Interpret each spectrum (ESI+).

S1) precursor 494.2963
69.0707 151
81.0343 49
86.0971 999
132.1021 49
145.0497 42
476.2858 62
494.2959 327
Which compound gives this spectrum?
Level 4: C23H43NO10 | [M+H]+. Energy setting: 27.5.
Fragment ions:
494.2959 = C23H44NO10+ precursor
476.2858 = C23H42NO9+ (H2O lost)
145.0497 = C6H9O4+
132.1021 = C6H14NO2+
86.0971 = C5H12N+
81.0343 = C5H5O+
69.0707 = C5H9+

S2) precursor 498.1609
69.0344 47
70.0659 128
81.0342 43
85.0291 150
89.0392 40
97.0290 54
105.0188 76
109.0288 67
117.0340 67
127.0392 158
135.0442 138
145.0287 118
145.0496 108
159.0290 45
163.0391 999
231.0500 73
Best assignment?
The ion is C22H28NO12+. Energy setting: 27.5.
Fragment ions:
231.0500 = C9H11O7+
163.0391 = C9H7O3+
159.0290 = C6H7O5+
145.0496 = C6H9O4+
145.0287 = C9H5O2+
135.0442 = C8H7O2+
127.0392 = C6H7O3+
117.0340 = C8H5O+
109.0288 = C6H5O2+
105.0188 = C3H5O4+
97.0290 = C5H5O2+
89.0392 = C7H5+
85.0291 = C4H5O2+
81.0342 = C5H5O+
69.0344 = C4H5O+

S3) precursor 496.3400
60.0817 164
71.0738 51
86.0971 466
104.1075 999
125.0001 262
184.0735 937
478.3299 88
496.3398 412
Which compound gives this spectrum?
[M+H]+ of LPC 16:0, C24H50NO7P (rule-based lipid annotation). The spectrum gives chain length, not branching or attachment site. Energy setting: 27.5.
Fragment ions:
496.3398 = C24H51NO7P+ precursor
478.3299 = C24H49NO6P+ (H2O lost)
184.0735 = C5H15NO4P+
125.0001 = C2H6O4P+
104.1075 = C5H14NO+
86.0971 = C5H12N+
60.0817 = C3H10N+

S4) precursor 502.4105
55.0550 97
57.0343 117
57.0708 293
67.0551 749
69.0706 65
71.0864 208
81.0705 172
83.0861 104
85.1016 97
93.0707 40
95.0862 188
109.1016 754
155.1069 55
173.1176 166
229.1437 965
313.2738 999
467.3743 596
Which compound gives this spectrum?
Best ion formula, uncertain: C28H56NO6+. Energy setting: 27.5.
Fragment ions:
467.3743 = C28H51O5+ (H2O + NH3 lost)
313.2738 = C19H37O3+
229.1437 = C12H21O4+
173.1176 = C9H17O3+
155.1069 = C9H15O2+
109.1016 = C8H13+
95.0862 = C7H11+
93.0707 = C7H9+
85.1016 = C6H13+
83.0861 = C6H11+
81.0705 = C6H9+
71.0864 = C5H11+
69.0706 = C5H9+
67.0551 = C5H7+
57.0708 = C4H9+
57.0343 = C3H5O+
55.0550 = C4H7+

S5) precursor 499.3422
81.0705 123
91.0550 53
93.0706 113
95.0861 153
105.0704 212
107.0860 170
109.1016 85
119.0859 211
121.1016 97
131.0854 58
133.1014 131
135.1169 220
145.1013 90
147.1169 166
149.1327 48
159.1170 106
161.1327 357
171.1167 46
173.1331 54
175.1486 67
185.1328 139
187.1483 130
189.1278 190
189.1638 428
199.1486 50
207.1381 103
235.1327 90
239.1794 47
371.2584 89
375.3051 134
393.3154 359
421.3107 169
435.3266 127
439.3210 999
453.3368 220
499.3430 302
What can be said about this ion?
C31H47O5+; most likely C31H46O5 as [M+H]+. No structure assigned. Energy setting: 27.5.
Fragment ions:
499.3430 = C31H47O5+ precursor
453.3368 = C30H45O3+ (CH2O2 lost)
439.3210 = C29H43O3+ (C2H4O2 lost)
435.3266 = C30H43O2+ (CH2O2 + H2O lost)
421.3107 = C29H41O2+ (C2H6O3 lost)
393.3154 = C28H41O+
375.3051 = C28H39+
371.2584 = C24H35O3+
239.1794 = C18H23+
235.1327 = C14H19O3+
207.1381 = C13H19O2+
199.1486 = C15H19+
189.1638 = C14H21+
189.1278 = C13H17O+
187.1483 = C14H19+
185.1328 = C14H17+
175.1486 = C13H19+
173.1331 = C13H17+
171.1167 = C13H15+
161.1327 = C12H17+
159.1170 = C12H15+
149.1327 = C11H17+
147.1169 = C11H15+
145.1013 = C11H13+
135.1169 = C10H15+
133.1014 = C10H13+
131.0854 = C10H11+
121.1016 = C9H13+
119.0859 = C9H11+
109.1016 = C8H13+
107.0860 = C8H11+
105.0704 = C8H9+
95.0861 = C7H11+
93.0706 = C7H9+
91.0550 = C7H7+
81.0705 = C6H9+

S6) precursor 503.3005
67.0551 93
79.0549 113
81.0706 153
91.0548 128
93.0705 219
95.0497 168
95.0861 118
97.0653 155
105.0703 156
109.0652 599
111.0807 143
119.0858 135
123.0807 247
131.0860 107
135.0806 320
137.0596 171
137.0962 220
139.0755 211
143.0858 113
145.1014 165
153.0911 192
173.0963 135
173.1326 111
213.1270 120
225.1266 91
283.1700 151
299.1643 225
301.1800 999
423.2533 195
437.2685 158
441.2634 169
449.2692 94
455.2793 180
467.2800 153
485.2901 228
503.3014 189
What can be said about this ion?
The ion is C29H43O7+. Energy setting: 27.5.
Fragment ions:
503.3014 = C29H43O7+ precursor
485.2901 = C29H41O6+ (H2O lost)
467.2800 = C29H39O5+ (2 H2O lost)
455.2793 = C28H39O5+ (CH4O2 lost)
449.2692 = C29H37O4+ (3 H2O lost)
441.2634 = C27H37O5+ (C2H6O2 lost)
437.2685 = C28H37O4+ (CH6O3 lost)
423.2533 = C27H35O4+ (C2H8O3 lost)
301.1800 = C19H25O3+
299.1643 = C19H23O3+
283.1700 = C19H23O2+
213.1270 = C15H17O+
173.1326 = C13H17+
173.0963 = C12H13O+
153.0911 = C9H13O2+
145.1014 = C11H13+
143.0858 = C11H11+
139.0755 = C8H11O2+
137.0962 = C9H13O+
137.0596 = C8H9O2+
135.0806 = C9H11O+
131.0860 = C10H11+
123.0807 = C8H11O+
119.0858 = C9H11+
111.0807 = C7H11O+
109.0652 = C7H9O+
105.0703 = C8H9+
97.0653 = C6H9O+
95.0861 = C7H11+
95.0497 = C6H7O+
93.0705 = C7H9+
91.0548 = C7H7+
81.0706 = C6H9+
79.0549 = C6H7+
67.0551 = C5H7+

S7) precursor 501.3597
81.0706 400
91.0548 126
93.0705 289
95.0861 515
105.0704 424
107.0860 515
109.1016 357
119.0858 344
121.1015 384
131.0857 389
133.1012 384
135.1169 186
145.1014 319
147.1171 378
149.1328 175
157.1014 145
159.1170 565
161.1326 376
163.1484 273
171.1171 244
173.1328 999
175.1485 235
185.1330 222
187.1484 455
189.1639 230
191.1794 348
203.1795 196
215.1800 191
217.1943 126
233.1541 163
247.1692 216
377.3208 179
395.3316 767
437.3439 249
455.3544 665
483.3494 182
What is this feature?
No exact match. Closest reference: Platanic acid, CC(=O)C1CCC2(C(=O)O)CCC3(C)C(CCC4C5(C)CCC(O)C(C)(C)C5CCC43C)C12 ([M+H]+ 459.3469), shifted by +42.0106 (+C2H2O). 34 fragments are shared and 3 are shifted. Likely C31H48O5, observed as [M+H]+. Treat the relationship as a lead only. Energy setting: 27.5.
Fragment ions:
483.3494 = C31H47O4+ (H2O lost)
455.3544 = C30H47O3+ (CH2O2 lost)
395.3316 = C28H43O+
377.3208 = C28H41+
247.1692 = C16H23O2+
233.1541 = C15H21O2+
215.1800 = C16H23+
203.1795 = C15H23+
191.1794 = C14H23+
189.1639 = C14H21+
187.1484 = C14H19+
185.1330 = C14H17+
175.1485 = C13H19+
173.1328 = C13H17+
171.1171 = C13H15+
163.1484 = C12H19+
161.1326 = C12H17+
159.1170 = C12H15+
149.1328 = C11H17+
147.1171 = C11H15+
145.1014 = C11H13+
135.1169 = C10H15+
133.1012 = C10H13+
131.0857 = C10H11+
121.1015 = C9H13+
119.0858 = C9H11+
109.1016 = C8H13+
107.0860 = C8H11+
105.0704 = C8H9+
95.0861 = C7H11+
93.0705 = C7H9+
91.0548 = C7H7+
81.0706 = C6H9+

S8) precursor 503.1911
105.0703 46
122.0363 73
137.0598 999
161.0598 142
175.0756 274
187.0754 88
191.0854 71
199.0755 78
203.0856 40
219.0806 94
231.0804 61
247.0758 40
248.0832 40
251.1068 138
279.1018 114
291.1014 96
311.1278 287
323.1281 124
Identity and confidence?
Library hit: Dehydrodiconiferyl alcohol 4-O-beta-D-glucopyranoside; C26H32O11; [M+H-H2O]+; COc1cc(C2Oc3c(OC)cc(C=CCO)cc3C2CO)ccc1OC1OC(CO)C(O)C(O)C1O. A positional isomer or stereoisomer could give the same spectrum. Compound class: 2-arylbenzofuran flavonoids. Energy setting: 27.5.
Fragment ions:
323.1281 = C20H19O4+
311.1278 = C19H19O4+
291.1014 = C19H15O3+
279.1018 = C18H15O3+
251.1068 = C17H15O2+
247.0758 = C17H11O2+
231.0804 = C17H11O+
219.0806 = C16H11O+
203.0856 = C16H11+
199.0755 = C13H11O2+
191.0854 = C15H11+
187.0754 = C12H11O2+
175.0756 = C11H11O2+
161.0598 = C10H9O2+
137.0598 = C8H9O2+
105.0703 = C8H9+

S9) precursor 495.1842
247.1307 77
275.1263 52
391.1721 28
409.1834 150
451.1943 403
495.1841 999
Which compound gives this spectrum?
C22H32NaO11+; most likely C22H32O11 as [M+Na]+. No structure assigned. Energy setting: 27.5.
Fragment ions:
495.1841 = C22H32NaO11+ precursor
451.1943 = C21H32NaO9+ (CO2 lost)
409.1834 = C19H30NaO8+ (C3H2O3 lost)
275.1263 = C14H20NaO4+
247.1307 = C13H20NaO3+

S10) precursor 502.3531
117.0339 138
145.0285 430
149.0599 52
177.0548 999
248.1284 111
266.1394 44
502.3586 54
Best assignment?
The ion is C30H48NO5+. Energy setting: 27.5.
Fragment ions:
502.3586 = C30H48NO5+ precursor
266.1394 = C14H20NO4+
248.1284 = C14H18NO3+
177.0548 = C10H9O3+
149.0599 = C9H9O2+
145.0285 = C9H5O2+
117.0339 = C8H5O+

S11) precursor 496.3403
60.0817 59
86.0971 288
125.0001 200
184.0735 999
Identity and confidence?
[M+H]+ of LPC 16:0, C24H50NO7P (rule-based lipid annotation). Energy setting: 27.5.
Fragment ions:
184.0735 = C5H15NO4P+
125.0001 = C2H6O4P+
86.0971 = C5H12N+
60.0817 = C3H10N+

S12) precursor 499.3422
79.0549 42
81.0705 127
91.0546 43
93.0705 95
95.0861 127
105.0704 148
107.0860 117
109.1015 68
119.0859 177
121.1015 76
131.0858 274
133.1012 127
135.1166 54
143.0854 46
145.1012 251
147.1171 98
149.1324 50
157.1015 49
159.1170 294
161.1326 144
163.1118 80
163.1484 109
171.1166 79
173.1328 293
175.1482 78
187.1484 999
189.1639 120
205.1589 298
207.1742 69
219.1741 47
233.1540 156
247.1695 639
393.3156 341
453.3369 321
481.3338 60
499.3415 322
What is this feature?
The ion is C31H47O5+. Energy setting: 27.5.
Fragment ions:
499.3415 = C31H47O5+ precursor
481.3338 = C31H45O4+ (H2O lost)
453.3369 = C30H45O3+ (CH2O2 lost)
393.3156 = C28H41O+
247.1695 = C16H23O2+
233.1540 = C15H21O2+
219.1741 = C15H23O+
207.1742 = C14H23O+
205.1589 = C14H21O+
189.1639 = C14H21+
187.1484 = C14H19+
175.1482 = C13H19+
173.1328 = C13H17+
171.1166 = C13H15+
163.1484 = C12H19+
163.1118 = C11H15O+
161.1326 = C12H17+
159.1170 = C12H15+
157.1015 = C12H13+
149.1324 = C11H17+
147.1171 = C11H15+
145.1012 = C11H13+
143.0854 = C11H11+
135.1166 = C10H15+
133.1012 = C10H13+
131.0858 = C10H11+
121.1015 = C9H13+
119.0859 = C9H11+
109.1015 = C8H13+
107.0860 = C8H11+
105.0704 = C8H9+
95.0861 = C7H11+
93.0705 = C7H9+
91.0546 = C7H7+
81.0705 = C6H9+
79.0549 = C6H7+

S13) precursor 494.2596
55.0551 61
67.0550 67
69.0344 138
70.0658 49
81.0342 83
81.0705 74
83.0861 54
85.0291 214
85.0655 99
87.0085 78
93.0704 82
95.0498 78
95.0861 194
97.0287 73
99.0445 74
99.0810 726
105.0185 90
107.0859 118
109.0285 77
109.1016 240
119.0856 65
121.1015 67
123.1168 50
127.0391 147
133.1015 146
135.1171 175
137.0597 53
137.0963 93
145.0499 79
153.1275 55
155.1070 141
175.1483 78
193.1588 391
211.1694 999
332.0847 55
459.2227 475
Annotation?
C22H40NO11+; most likely C22H36O11 as [M+NH4]+. No structure assigned. Energy setting: 27.5.
Fragment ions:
459.2227 = C22H35O10+ (H2O + NH3 lost)
211.1694 = C13H23O2+
193.1588 = C13H21O+
175.1483 = C13H19+
155.1070 = C9H15O2+
153.1275 = C10H17O+
145.0499 = C6H9O4+
137.0963 = C9H13O+
137.0597 = C8H9O2+
135.1171 = C10H15+
133.1015 = C10H13+
127.0391 = C6H7O3+
123.1168 = C9H15+
121.1015 = C9H13+
119.0856 = C9H11+
109.1016 = C8H13+
109.0285 = C6H5O2+
107.0859 = C8H11+
105.0185 = C3H5O4+
99.0810 = C6H11O+
99.0445 = C5H7O2+
97.0287 = C5H5O2+
95.0861 = C7H11+
95.0498 = C6H7O+
93.0704 = C7H9+
87.0085 = C3H3O3+
85.0655 = C5H9O+
85.0291 = C4H5O2+
83.0861 = C6H11+
81.0705 = C6H9+
81.0342 = C5H5O+
69.0344 = C4H5O+
67.0550 = C5H7+
55.0551 = C4H7+

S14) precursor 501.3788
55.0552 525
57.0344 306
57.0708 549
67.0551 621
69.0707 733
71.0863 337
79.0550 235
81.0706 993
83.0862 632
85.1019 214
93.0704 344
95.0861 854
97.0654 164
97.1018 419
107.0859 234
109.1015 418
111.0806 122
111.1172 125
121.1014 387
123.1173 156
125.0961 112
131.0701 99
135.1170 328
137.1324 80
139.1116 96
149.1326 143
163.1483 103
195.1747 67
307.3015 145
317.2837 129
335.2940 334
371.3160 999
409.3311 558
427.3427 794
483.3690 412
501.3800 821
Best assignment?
Formula only (level 4): C28H52O7, [M+H]+. Energy setting: 27.5.
Fragment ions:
501.3800 = C28H53O7+ precursor
483.3690 = C28H51O6+ (H2O lost)
427.3427 = C25H47O5+ (C3H6O2 lost)
409.3311 = C25H45O4+ (C3H8O3 lost)
371.3160 = C22H43O4+
335.2940 = C22H39O2+
195.1747 = C13H23O+
163.1483 = C12H19+
149.1326 = C11H17+
139.1116 = C9H15O+
137.1324 = C10H17+
135.1170 = C10H15+
131.0701 = C6H11O3+
125.0961 = C8H13O+
123.1173 = C9H15+
121.1014 = C9H13+
111.1172 = C8H15+
111.0806 = C7H11O+
109.1015 = C8H13+
107.0859 = C8H11+
97.1018 = C7H13+
97.0654 = C6H9O+
95.0861 = C7H11+
93.0704 = C7H9+
85.1019 = C6H13+
83.0862 = C6H11+
81.0706 = C6H9+
79.0550 = C6H7+
71.0863 = C5H11+
69.0707 = C5H9+
67.0551 = C5H7+
57.0708 = C4H9+
57.0344 = C3H5O+
55.0552 = C4H7+

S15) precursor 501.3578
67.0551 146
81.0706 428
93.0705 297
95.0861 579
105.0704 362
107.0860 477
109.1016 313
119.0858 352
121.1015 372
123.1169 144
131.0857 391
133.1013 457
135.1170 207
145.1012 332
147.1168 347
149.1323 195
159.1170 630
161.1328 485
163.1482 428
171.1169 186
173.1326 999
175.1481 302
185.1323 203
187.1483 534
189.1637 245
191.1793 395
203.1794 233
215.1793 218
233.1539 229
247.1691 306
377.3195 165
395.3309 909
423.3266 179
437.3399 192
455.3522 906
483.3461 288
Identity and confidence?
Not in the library, but it fragments like Platanic acid (CC(=O)C1CCC2(C(=O)O)CCC3(C)C(CCC4C5(C)CCC(O)C(C)(C)C5CCC43C)C12) offset by +42.0106 = +C2H2O. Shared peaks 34, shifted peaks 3. So [M+H]+ of C31H48O5. The link is tentative. Energy setting: 27.5.
Fragment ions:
455.3522 = C30H47O3+ (CH2O2 lost)
423.3266 = C29H43O2+ (C2H6O3 lost)
395.3309 = C28H43O+
247.1691 = C16H23O2+
233.1539 = C15H21O2+
215.1793 = C16H23+
203.1794 = C15H23+
191.1793 = C14H23+
189.1637 = C14H21+
187.1483 = C14H19+
185.1323 = C14H17+
175.1481 = C13H19+
173.1326 = C13H17+
171.1169 = C13H15+
163.1482 = C12H19+
161.1328 = C12H17+
159.1170 = C12H15+
149.1323 = C11H17+
147.1168 = C11H15+
145.1012 = C11H13+
135.1170 = C10H15+
133.1013 = C10H13+
131.0857 = C10H11+
123.1169 = C9H15+
121.1015 = C9H13+
119.0858 = C9H11+
109.1016 = C8H13+
107.0860 = C8H11+
105.0704 = C8H9+
95.0861 = C7H11+
93.0705 = C7H9+
81.0706 = C6H9+

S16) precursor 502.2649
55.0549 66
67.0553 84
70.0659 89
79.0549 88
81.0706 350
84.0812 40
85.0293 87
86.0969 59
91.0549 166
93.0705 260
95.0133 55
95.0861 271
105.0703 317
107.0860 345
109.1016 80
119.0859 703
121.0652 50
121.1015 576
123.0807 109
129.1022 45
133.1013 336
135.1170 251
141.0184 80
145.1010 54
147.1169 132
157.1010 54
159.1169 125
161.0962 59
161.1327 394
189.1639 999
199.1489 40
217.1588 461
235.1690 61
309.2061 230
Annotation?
C24H40NO10+; most likely C24H36O10 as [M+NH4]+. No structure assigned. Energy setting: 27.5.
Fragment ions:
309.2061 = C18H29O4+
235.1690 = C15H23O2+
217.1588 = C15H21O+
199.1489 = C15H19+
189.1639 = C14H21+
161.1327 = C12H17+
161.0962 = C11H13O+
159.1169 = C12H15+
157.1010 = C12H13+
147.1169 = C11H15+
145.1010 = C11H13+
141.0184 = C6H5O4+
135.1170 = C10H15+
133.1013 = C10H13+
123.0807 = C8H11O+
121.1015 = C9H13+
121.0652 = C8H9O+
119.0859 = C9H11+
109.1016 = C8H13+
107.0860 = C8H11+
105.0703 = C8H9+
95.0861 = C7H11+
95.0133 = C5H3O2+
93.0705 = C7H9+
91.0549 = C7H7+
85.0293 = C4H5O2+
81.0706 = C6H9+
79.0549 = C6H7+
67.0553 = C5H7+
55.0549 = C4H7+

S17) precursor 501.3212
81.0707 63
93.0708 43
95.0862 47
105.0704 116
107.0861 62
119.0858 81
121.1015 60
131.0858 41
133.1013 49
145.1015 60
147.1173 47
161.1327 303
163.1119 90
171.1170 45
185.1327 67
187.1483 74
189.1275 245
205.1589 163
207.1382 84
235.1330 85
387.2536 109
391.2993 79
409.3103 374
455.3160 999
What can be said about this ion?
The ion is C30H45O6+. Energy setting: 27.5.
Fragment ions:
455.3160 = C29H43O4+ (CH2O2 lost)
409.3103 = C28H41O2+ (C2H4O4 lost)
391.2993 = C28H39O+
387.2536 = C24H35O4+
235.1330 = C14H19O3+
207.1382 = C13H19O2+
205.1589 = C14H21O+
189.1275 = C13H17O+
187.1483 = C14H19+
185.1327 = C14H17+
171.1170 = C13H15+
163.1119 = C11H15O+
161.1327 = C12H17+
147.1173 = C11H15+
145.1015 = C11H13+
133.1013 = C10H13+
131.0858 = C10H11+
121.1015 = C9H13+
119.0858 = C9H11+
107.0861 = C8H11+
105.0704 = C8H9+
95.0862 = C7H11+
93.0708 = C7H9+
81.0707 = C6H9+

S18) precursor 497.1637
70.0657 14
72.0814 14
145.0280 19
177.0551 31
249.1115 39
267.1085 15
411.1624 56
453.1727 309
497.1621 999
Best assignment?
No confident match or formula. Energy setting: 27.5.

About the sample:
Species named by the depositors: Bassia scoparia
MS platform: Q Exactive
Dataset: Reference metabolome of Bassia scoparia, several tissues, redundant spectra removed
